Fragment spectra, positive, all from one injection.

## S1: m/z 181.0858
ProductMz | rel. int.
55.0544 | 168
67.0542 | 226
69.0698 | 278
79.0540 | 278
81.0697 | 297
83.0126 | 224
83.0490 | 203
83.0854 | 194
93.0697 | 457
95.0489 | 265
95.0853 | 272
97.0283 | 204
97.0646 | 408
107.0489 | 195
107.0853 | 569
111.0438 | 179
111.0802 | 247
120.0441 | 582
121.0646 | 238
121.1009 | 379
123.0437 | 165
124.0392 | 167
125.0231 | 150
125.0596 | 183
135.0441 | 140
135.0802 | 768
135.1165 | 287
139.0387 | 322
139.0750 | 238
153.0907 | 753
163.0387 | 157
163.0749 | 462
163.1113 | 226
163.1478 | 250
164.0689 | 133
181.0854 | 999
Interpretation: Ion formula C10H13O3+; adduct and structure open. Eluted at 7 s.
Peaks: 55.0544 = C4H7+; 67.0542 = C5H7+; 69.0698 = C5H9+; 79.0540 = C6H7+; 81.0697 = C6H9+; 83.0126 = C4H3O2+; 83.0490 = C5H7O+; 83.0854 = C6H11+; 93.0697 = C7H9+; 95.0489 = C6H7O+; 95.0853 = C7H11+; 97.0283 = C5H5O2+; 97.0646 = C6H9O+; 107.0489 = C7H7O+; 107.0853 = C8H11+; 111.0438 = C6H7O2+; 111.0802 = C7H11O+; 121.0646 = C8H9O+; 123.0437 = C7H7O2+; 125.0231 = C6H5O3+; 125.0596 = C7H9O2+; 135.0441 = C8H7O2+; 135.0802 = C9H11O+; 139.0387 = C7H7O3+; 139.0750 = C8H11O2+; 153.0907 = C9H13O2+; 163.0749 = C10H11O2+; 181.0854 = precursor

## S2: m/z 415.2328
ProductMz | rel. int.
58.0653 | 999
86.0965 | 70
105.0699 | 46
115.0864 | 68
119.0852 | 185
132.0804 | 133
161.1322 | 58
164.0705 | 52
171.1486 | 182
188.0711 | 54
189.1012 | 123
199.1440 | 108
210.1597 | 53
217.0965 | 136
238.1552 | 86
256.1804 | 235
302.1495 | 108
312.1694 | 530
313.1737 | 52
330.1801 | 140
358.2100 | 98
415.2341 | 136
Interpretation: Formula C22H30N4O4, ion [M+H]+. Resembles Tentoxin (O=C1C(CC(C)C)NC(=O)C(C)N(C)C(=O)CNC(=O)C(=Cc2ccccc2)N1C) but not peak for peak; possibly an isomer. Eluted at 7 s.
Peaks: 58.0653 = C3H8N+; 86.0965 = C5H12N+; 115.0864 = C5H11N2O+; 132.0804 = C9H10N+; 171.1486 = C9H19N2O+; 188.0711 = C11H10NO2+; 189.1012 = C11H13N2O+; 199.1440 = C10H19N2O2+; 210.1597 = C11H20N3O+; 217.0965 = C12H13N2O2+; 238.1552 = C12H20N3O2+; 256.1804 = C16H22N3+; 302.1495 = C16H20N3O3+; 312.1694 = C18H22N3O2+; 330.1801 = C18H24N3O3+; 415.2341 = precursor

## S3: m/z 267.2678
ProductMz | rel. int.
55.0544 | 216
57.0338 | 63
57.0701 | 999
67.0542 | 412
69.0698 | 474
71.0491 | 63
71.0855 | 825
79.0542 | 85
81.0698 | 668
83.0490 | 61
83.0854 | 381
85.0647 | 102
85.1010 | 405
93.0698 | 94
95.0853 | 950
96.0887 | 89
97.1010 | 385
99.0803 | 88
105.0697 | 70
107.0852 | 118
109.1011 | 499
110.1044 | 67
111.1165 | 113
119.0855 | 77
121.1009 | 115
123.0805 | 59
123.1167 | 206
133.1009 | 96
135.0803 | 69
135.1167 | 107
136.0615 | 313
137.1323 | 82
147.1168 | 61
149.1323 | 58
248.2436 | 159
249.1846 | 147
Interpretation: Ion C18H35O+, likely [M+H]+ of C18H34O; structure open. Eluted at 7 s.
Ranked candidates for C18H34O [M+H]+: octadec-1-yn-3-ol, C#CC(O)CCCCCCCCCCCCCCC, p=0.05; octadec-1-en-5-one, C=CCCC(=O)CCCCCCCCCCCCC, p=0.05; octadec-17-en-6-one, C=CCCCCCCCCCCC(=O)CCCCC, p=0.04; other, p=0.86
Peaks: 55.0544 = C4H7+; 57.0338 = C3H5O+; 57.0701 = C4H9+; 67.0542 = C5H7+; 69.0698 = C5H9+; 71.0491 = C4H7O+; 71.0855 = C5H11+; 79.0542 = C6H7+; 81.0698 = C6H9+; 83.0490 = C5H7O+; 83.0854 = C6H11+; 85.0647 = C5H9O+; 85.1010 = C6H13+; 93.0698 = C7H9+; 95.0853 = C7H11+; 97.1010 = C7H13+; 99.0803 = C6H11O+; 107.0852 = C8H11+; 109.1011 = C8H13+; 111.1165 = C8H15+; 123.1167 = C9H15+; 135.1167 = C10H15+; 137.1323 = C10H17+

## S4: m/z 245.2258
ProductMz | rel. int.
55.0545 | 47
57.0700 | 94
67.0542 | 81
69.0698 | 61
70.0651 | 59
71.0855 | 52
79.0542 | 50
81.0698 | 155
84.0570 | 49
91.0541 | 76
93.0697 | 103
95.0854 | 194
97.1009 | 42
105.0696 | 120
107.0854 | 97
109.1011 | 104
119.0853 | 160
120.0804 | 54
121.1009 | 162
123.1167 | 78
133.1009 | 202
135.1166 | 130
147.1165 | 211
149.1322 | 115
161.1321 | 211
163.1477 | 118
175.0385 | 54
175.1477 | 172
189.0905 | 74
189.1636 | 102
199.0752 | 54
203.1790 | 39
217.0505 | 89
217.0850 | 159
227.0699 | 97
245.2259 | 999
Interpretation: Precursor ion composition C18H29+; no structure assigned. Eluted at 8 s.
Peaks: 55.0545 = C4H7+; 57.0700 = C4H9+; 67.0542 = C5H7+; 69.0698 = C5H9+; 71.0855 = C5H11+; 79.0542 = C6H7+; 81.0698 = C6H9+; 91.0541 = C7H7+; 93.0697 = C7H9+; 95.0854 = C7H11+; 97.1009 = C7H13+; 105.0696 = C8H9+; 107.0854 = C8H11+; 109.1011 = C8H13+; 119.0853 = C9H11+; 123.1167 = C9H15+; 133.1009 = C10H13+; 135.1166 = C10H15+; 147.1165 = C11H15+; 149.1322 = C11H17+; 161.1321 = C12H17+; 163.1477 = C12H19+; 175.1477 = C13H19+; 189.1636 = C14H21+; 203.1790 = C15H23+; 245.2259 = precursor

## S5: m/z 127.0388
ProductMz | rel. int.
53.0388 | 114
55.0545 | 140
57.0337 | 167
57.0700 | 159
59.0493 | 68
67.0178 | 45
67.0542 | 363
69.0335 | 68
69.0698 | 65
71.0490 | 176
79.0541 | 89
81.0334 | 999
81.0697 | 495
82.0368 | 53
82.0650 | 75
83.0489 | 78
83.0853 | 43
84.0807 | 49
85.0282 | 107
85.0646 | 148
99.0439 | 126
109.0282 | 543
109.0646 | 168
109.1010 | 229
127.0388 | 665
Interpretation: Ion formula C6H7O3+; adduct and structure open. Eluted at 8 s.
Peaks: 53.0388 = C4H5+; 55.0545 = C4H7+; 57.0337 = C3H5O+; 67.0178 = C4H3O+; 69.0335 = C4H5O+; 71.0490 = C4H7O+; 81.0334 = C5H5O+; 83.0489 = C5H7O+; 85.0282 = C4H5O2+; 99.0439 = C5H7O2+; 109.0282 = C6H5O2+; 127.0388 = precursor

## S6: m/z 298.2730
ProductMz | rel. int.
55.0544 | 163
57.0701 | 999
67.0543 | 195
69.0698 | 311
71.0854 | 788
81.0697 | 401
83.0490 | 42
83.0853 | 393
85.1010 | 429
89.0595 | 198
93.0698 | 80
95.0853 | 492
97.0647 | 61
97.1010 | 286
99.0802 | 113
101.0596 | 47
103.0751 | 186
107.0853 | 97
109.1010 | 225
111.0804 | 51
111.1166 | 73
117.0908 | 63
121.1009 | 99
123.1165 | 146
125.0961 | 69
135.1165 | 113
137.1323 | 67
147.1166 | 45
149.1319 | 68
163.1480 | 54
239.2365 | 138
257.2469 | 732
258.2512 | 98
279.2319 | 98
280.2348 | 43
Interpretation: Ion formula C18H36NO2+; adduct and structure open. Eluted at 8 s.
Peaks: 55.0544 = C4H7+; 57.0701 = C4H9+; 67.0543 = C5H7+; 69.0698 = C5H9+; 71.0854 = C5H11+; 81.0697 = C6H9+; 83.0490 = C5H7O+; 83.0853 = C6H11+; 85.1010 = C6H13+; 93.0698 = C7H9+; 95.0853 = C7H11+; 97.0647 = C6H9O+; 97.1010 = C7H13+; 99.0802 = C6H11O+; 101.0596 = C5H9O2+; 103.0751 = C5H11O2+; 107.0853 = C8H11+; 109.1010 = C8H13+; 111.0804 = C7H11O+; 111.1166 = C8H15+; 117.0908 = C6H13O2+; 123.1165 = C9H15+; 125.0961 = C8H13O+; 135.1165 = C10H15+; 137.1323 = C10H17+; 147.1166 = C11H15+; 149.1319 = C11H17+; 163.1480 = C12H19+; 239.2365 = C16H31O+; 257.2469 = C16H33O2+

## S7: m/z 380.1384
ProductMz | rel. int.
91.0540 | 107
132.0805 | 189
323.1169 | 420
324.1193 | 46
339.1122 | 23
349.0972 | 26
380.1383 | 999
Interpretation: Level 3: C24H17N3O2 | [M+H]+ | Benzomalvin B or isomer | CN1C(=O)c2ccccc2-n2c(nc3ccccc3c2=O)C1=Cc1ccccc1. Eluted at 8 s.
Peaks: 91.0540 = C7H7+; 132.0805 = C9H10N+; 323.1169 = C22H15N2O+; 339.1122 = C22H15N2O2+; 349.0972 = C23H13N2O2+; 380.1383 = precursor

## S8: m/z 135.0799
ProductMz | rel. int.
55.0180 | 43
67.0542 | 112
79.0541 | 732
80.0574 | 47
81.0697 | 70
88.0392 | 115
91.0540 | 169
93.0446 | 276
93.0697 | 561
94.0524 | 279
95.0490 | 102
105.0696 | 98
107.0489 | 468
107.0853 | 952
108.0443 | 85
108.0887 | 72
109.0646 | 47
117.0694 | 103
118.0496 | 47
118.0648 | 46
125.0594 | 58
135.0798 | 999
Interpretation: Ion formula C9H11O+; adduct and structure open. Eluted at 8 s.
Peaks: 55.0180 = C3H3O+; 67.0542 = C5H7+; 79.0541 = C6H7+; 81.0697 = C6H9+; 91.0540 = C7H7+; 93.0697 = C7H9+; 95.0490 = C6H7O+; 105.0696 = C8H9+; 107.0489 = C7H7O+; 107.0853 = C8H11+; 109.0646 = C7H9O+; 117.0694 = C9H9+; 135.0798 = precursor

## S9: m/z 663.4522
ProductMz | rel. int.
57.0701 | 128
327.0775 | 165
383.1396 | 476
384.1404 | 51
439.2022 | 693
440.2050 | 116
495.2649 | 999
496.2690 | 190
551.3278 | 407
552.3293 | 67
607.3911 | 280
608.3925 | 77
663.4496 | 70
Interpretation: [M+H]+ of Tris(2,4-di-tert-butylphenyl)phosphate (C42H63O4P); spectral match. CC(C)(C)c1ccc(OP(=O)(Oc2ccc(C(C)(C)C)cc2C(C)(C)C)Oc2ccc(C(C)(C)C)cc2C(C)(C)C)c(C(C)(C)C)c1. Eluted at 9 s.
Peaks: 327.0775 = C18H16O4P+; 383.1396 = C22H24O4P+; 439.2022 = C26H32O4P+; 495.2649 = C30H40O4P+; 551.3278 = C34H48O4P+; 607.3911 = C38H56O4P+; 663.4496 = precursor

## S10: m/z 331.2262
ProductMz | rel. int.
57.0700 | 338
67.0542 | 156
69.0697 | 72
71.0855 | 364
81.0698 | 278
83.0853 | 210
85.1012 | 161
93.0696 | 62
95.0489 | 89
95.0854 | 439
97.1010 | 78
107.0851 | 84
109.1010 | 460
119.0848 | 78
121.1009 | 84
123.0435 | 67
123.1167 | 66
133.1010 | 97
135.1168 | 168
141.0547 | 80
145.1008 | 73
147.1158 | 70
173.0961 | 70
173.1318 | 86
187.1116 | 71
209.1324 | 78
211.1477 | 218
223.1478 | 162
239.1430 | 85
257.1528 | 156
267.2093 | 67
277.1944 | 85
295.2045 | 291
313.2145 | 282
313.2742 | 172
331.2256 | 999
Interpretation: Ion formula C21H31O3+; adduct and structure open. Eluted at 9 s.
Peaks: 57.0700 = C4H9+; 67.0542 = C5H7+; 69.0697 = C5H9+; 71.0855 = C5H11+; 81.0698 = C6H9+; 83.0853 = C6H11+; 85.1012 = C6H13+; 93.0696 = C7H9+; 95.0489 = C6H7O+; 95.0854 = C7H11+; 97.1010 = C7H13+; 107.0851 = C8H11+; 109.1010 = C8H13+; 119.0848 = C9H11+; 123.0435 = C7H7O2+; 123.1167 = C9H15+; 133.1010 = C10H13+; 135.1168 = C10H15+; 141.0547 = C7H9O3+; 145.1008 = C11H13+; 147.1158 = C11H15+; 173.0961 = C12H13O+; 173.1318 = C13H17+; 187.1116 = C13H15O+; 211.1477 = C16H19+; 257.1528 = C17H21O2+; 267.2093 = C20H27+; 277.1944 = C21H25+; 295.2045 = C21H27O+; 313.2145 = C21H29O2+; 331.2256 = precursor

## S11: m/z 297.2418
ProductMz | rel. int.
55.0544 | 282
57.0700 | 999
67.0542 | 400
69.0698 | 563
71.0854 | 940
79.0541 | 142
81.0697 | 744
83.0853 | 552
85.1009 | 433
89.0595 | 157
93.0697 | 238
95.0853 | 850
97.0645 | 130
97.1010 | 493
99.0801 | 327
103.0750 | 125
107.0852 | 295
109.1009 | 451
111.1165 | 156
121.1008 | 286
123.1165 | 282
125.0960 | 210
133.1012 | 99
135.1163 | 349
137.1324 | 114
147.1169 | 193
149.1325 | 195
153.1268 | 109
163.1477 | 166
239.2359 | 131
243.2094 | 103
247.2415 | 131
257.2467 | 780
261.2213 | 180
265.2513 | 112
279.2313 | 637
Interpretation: Ion formula C18H33O3+; adduct and structure open. Eluted at 10 s.
Peaks: 55.0544 = C4H7+; 57.0700 = C4H9+; 67.0542 = C5H7+; 69.0698 = C5H9+; 71.0854 = C5H11+; 79.0541 = C6H7+; 81.0697 = C6H9+; 83.0853 = C6H11+; 85.1009 = C6H13+; 93.0697 = C7H9+; 95.0853 = C7H11+; 97.0645 = C6H9O+; 97.1010 = C7H13+; 99.0801 = C6H11O+; 103.0750 = C5H11O2+; 107.0852 = C8H11+; 109.1009 = C8H13+; 111.1165 = C8H15+; 123.1165 = C9H15+; 125.0960 = C8H13O+; 133.1012 = C10H13+; 135.1163 = C10H15+; 137.1324 = C10H17+; 147.1169 = C11H15+; 149.1325 = C11H17+; 153.1268 = C10H17O+; 163.1477 = C12H19+; 239.2359 = C16H31O+; 243.2094 = C18H27+; 261.2213 = C18H29O+; 279.2313 = C18H31O2+

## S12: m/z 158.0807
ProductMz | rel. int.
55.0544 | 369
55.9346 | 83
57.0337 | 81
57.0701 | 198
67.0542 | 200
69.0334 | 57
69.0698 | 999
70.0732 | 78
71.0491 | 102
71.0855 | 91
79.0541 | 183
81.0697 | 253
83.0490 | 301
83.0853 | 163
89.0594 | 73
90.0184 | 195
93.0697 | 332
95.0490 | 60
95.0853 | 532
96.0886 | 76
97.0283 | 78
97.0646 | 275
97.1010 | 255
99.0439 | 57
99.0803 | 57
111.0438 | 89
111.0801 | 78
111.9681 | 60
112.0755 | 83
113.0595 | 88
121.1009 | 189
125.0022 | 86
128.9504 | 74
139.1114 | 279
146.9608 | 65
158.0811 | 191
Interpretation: Ion formula C7H12NO3+; adduct and structure open. Eluted at 10 s.
Peaks: 55.0544 = C4H7+; 57.0337 = C3H5O+; 57.0701 = C4H9+; 67.0542 = C5H7+; 69.0334 = C4H5O+; 69.0698 = C5H9+; 71.0491 = C4H7O+; 71.0855 = C5H11+; 79.0541 = C6H7+; 81.0697 = C6H9+; 83.0490 = C5H7O+; 83.0853 = C6H11+; 89.0594 = C4H9O2+; 90.0184 = C2H4NO3+; 95.0490 = C6H7O+; 97.0283 = C5H5O2+; 97.0646 = C6H9O+; 99.0439 = C5H7O2+; 99.0803 = C6H11O+; 111.0438 = C6H7O2+; 112.0755 = C6H10NO+; 113.0595 = C6H9O2+; 158.0811 = precursor

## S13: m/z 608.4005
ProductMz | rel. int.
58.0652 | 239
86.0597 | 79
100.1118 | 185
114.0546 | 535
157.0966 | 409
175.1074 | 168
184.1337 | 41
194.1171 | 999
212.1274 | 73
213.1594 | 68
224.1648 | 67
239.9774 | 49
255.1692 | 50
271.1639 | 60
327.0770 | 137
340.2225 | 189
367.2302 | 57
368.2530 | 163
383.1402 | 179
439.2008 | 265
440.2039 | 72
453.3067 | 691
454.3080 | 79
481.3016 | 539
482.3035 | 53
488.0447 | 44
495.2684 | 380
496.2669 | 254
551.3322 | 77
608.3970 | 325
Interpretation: Ion C31H54N5O7+, likely [M+H]+ of C31H53N5O7; structure open. Class: Peptidomimetics. Eluted at 11 s.
Ranked candidates for C31H53N5O7 [M+H]+: CCC(C)C1NC(=O)C2CCCN2C(=O)C(C(C)CC)OC(=O)CCNC(=O)C(C)N(C)C(=O)C(C(C)CC)N(C)C1=O, p=0.07; CCC(C)C1N=C(O)C2CCCN2C(=O)C(CC(C)C)OC(=O)CCN=C(O)C(C)N(C)C(=O)C(C(C)CC)N(C)C1=O, p=0.06; other, p=0.87
Peaks: 58.0652 = C3H8N+; 86.0597 = C4H8NO+; 100.1118 = C6H14N+; 114.0546 = C5H8NO2+; 157.0966 = C7H13N2O2+; 175.1074 = C7H15N2O3+; 184.1337 = C10H18NO2+; 194.1171 = C11H16NO2+; 212.1274 = C11H18NO3+; 213.1594 = C11H21N2O2+; 224.1648 = C13H22NO2+; 255.1692 = C13H23N2O3+; 271.1639 = C13H23N2O4+; 340.2225 = C17H30N3O4+; 368.2530 = C19H34N3O4+; 453.3067 = C23H41N4O5+; 481.3016 = C24H41N4O6+; 495.2684 = C23H37N5O7+•; 608.3970 = precursor

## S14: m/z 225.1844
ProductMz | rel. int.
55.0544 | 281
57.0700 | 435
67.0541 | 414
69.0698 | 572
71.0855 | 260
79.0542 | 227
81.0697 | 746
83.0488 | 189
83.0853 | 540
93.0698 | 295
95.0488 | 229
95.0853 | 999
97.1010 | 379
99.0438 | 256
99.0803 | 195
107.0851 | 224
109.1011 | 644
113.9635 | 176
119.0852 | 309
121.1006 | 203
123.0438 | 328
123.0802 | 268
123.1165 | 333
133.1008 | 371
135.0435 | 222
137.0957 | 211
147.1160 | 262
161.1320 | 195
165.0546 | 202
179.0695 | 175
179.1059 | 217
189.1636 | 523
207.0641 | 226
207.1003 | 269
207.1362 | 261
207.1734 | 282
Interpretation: Ion formula C14H25O2+; adduct and structure open. Eluted at 11 s.
Peaks: 55.0544 = C4H7+; 57.0700 = C4H9+; 67.0541 = C5H7+; 69.0698 = C5H9+; 71.0855 = C5H11+; 79.0542 = C6H7+; 81.0697 = C6H9+; 83.0488 = C5H7O+; 83.0853 = C6H11+; 93.0698 = C7H9+; 95.0488 = C6H7O+; 95.0853 = C7H11+; 97.1010 = C7H13+; 99.0438 = C5H7O2+; 99.0803 = C6H11O+; 107.0851 = C8H11+; 109.1011 = C8H13+; 119.0852 = C9H11+; 123.0802 = C8H11O+; 123.1165 = C9H15+; 137.0957 = C9H13O+; 147.1160 = C11H15+; 161.1320 = C12H17+; 189.1636 = C14H21+; 207.1734 = C14H23O+

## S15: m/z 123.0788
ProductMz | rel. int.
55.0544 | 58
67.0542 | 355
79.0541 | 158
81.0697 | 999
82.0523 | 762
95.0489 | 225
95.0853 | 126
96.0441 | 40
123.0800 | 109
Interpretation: Ion formula C8H11O+; adduct and structure open. Eluted at 11 s.
Peaks: 55.0544 = C4H7+; 67.0542 = C5H7+; 79.0541 = C6H7+; 81.0697 = C6H9+; 95.0489 = C6H7O+; 95.0853 = C7H11+; 123.0800 = precursor

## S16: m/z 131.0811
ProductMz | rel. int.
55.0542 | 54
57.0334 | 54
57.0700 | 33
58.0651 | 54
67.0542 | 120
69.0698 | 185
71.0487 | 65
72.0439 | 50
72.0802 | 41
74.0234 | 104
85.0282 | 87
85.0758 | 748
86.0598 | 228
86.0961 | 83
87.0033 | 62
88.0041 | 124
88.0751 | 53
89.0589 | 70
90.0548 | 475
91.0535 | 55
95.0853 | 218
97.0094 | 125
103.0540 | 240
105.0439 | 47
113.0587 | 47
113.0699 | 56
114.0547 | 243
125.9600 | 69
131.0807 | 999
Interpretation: Ion formula C5H11N2O2+; adduct and structure open. Eluted at 12 s.
Peaks: 55.0542 = C4H7+; 57.0334 = C3H5O+; 57.0700 = C4H9+; 58.0651 = C3H8N+; 71.0487 = C4H7O+; 72.0439 = C3H6NO+; 72.0802 = C4H10N+; 74.0234 = C2H4NO2+; 85.0282 = C4H5O2+; 85.0758 = C4H9N2+; 86.0598 = C4H8NO+; 88.0751 = C4H10NO+; 89.0589 = C4H9O2+; 90.0548 = C3H8NO2+; 113.0699 = C5H9N2O+; 114.0547 = C5H8NO2+; 131.0807 = precursor

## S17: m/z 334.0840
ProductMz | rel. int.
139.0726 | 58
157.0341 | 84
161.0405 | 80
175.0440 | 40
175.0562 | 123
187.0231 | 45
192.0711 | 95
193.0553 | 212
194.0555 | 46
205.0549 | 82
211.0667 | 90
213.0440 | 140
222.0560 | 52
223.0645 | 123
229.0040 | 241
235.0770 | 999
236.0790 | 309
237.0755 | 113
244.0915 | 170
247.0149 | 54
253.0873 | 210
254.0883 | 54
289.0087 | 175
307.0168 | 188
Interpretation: Unknown. Eluted at 15 s.

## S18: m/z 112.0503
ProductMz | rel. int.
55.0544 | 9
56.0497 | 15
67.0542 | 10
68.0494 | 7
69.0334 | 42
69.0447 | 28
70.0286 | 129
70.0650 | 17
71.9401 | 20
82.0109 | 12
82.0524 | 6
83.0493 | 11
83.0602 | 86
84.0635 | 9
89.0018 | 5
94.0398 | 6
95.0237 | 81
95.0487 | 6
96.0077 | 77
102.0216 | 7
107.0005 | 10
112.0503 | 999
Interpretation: Ion C4H6N3O+, likely [M+H]+ of C4H5N3O; structure open. Class: Diazines. Eluted at 17 s.
Ranked candidates for C4H5N3O [M+H]+: Isocytosine, Nc1nc(=O)cc[nH]1, p=0.35; Cytosine, N=c1ccnc(O)[nH]1, p=0.13; 1,3-dihydro-1,3,5-triazepin-2-one, O=C1NC=CN=CN1, p=0.07; other, p=0.45
Peaks: 56.0497 = C3H6N+; 69.0447 = C3H5N2+; 70.0286 = C3H4NO+; 94.0398 = C4H4N3+; 95.0237 = C4H3N2O+; 112.0503 = precursor

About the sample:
Sample origin: Alternaria
Mass spectrometer: Q Exactive
Preparation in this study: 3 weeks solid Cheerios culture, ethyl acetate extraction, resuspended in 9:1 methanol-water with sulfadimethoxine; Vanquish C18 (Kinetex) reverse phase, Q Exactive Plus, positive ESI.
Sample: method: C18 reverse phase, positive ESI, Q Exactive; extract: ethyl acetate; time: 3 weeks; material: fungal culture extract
Study: Chemical and Genetic Fungal Diversity
Keywords: LCMS, ALTERNARIA
Accession: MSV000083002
